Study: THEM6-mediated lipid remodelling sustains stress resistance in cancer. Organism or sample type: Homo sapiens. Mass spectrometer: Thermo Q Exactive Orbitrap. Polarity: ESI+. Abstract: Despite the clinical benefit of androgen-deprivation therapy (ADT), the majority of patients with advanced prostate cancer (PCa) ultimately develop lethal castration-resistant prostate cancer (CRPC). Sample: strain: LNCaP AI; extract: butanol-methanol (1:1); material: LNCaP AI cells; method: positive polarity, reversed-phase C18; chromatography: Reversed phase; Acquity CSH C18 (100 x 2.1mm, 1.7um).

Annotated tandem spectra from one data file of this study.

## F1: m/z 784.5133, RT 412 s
59.0493|151 <C3H7O+>
67.0200|108
183.1969|154
252.8413|122
313.2737|800 <C19H37O3+>
446.0717|119
599.5068|999
Assignment: [M+H]+ of PS 36:4, C42H74NO10P (rule-based lipid annotation).

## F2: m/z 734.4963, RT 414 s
69.0703|30
81.0700|38
86.0469|30
102.0602|33
123.1172|44 <C9H15+>
137.0379|37
184.0742|131
185.0777|42
283.2108|43
313.2735|187 <C19H37O3+>
549.4885|999 <C35H65O4+>
Assignment: [M+H]+ of PS 32:1, C38H72NO10P (rule-based lipid annotation).

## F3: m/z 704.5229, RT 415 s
184.0735|999 <C5H15NO4P+>
704.5223|25 <C38H75NO8P+ (precursor)>
Assignment: [M+H]+ of PC 30:1, C38H74NO8P. Estimated probability 0.98.

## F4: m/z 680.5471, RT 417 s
250.2516|53
262.2530|999 <C18H32N+>
326.9158|32
500.4810|55
502.4959|33
518.4910|42
680.5441|126 <C40H74NO7+ (precursor)>
Assignment: Likely formula C40H75NO8 ([M+H-H2O]+, ion C40H74NO7+). Estimated probability 0.98.

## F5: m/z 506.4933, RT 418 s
59.9863|42
63.9530|39
69.0702|41 <C5H9+>
79.0541|48 <C6H7+>
81.0695|48 <C6H9+>
88.1120|331 <C5H14N+>
97.1011|55 <C7H13+>
121.1017|46 <C9H13+>
250.2536|60 <C17H32N+>
280.2628|338 <C18H34NO+>
488.4832|999 <C33H62NO+>
506.4943|777 <C33H64NO2+ (precursor)>
Assignment: Level 4: C33H64NO2+.

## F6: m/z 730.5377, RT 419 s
184.0733|999 <C5H15NO4P+>
730.5386|25 <C40H77NO8P+ (precursor)>
Assignment: Composition C40H77NO8P+; not identified further. Estimated probability 0.99.

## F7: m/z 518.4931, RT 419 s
124.8598|43
262.2527|999 <C18H32N+>
280.2644|71 <C18H34NO+>
402.8134|185
500.4812|67 <C34H62NO+>
Assignment: Composition C34H64NO2+; not identified further. Estimated probability 0.91.

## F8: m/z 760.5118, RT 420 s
55.0491|37
59.0496|113 <C3H7O+>
71.8967|37
81.0699|64 <C6H9+>
162.0321|51 <C5H9NO3P+>
184.0739|234
339.2901|63 <C21H39O3+>
575.5048|999 <C37H67O4+>
665.0989|55
729.4253|58
Assignment: Fragments are those of a phosphatidylserine. Mass fits PS 34:2, C40H74NO10P, as [M+H]+.
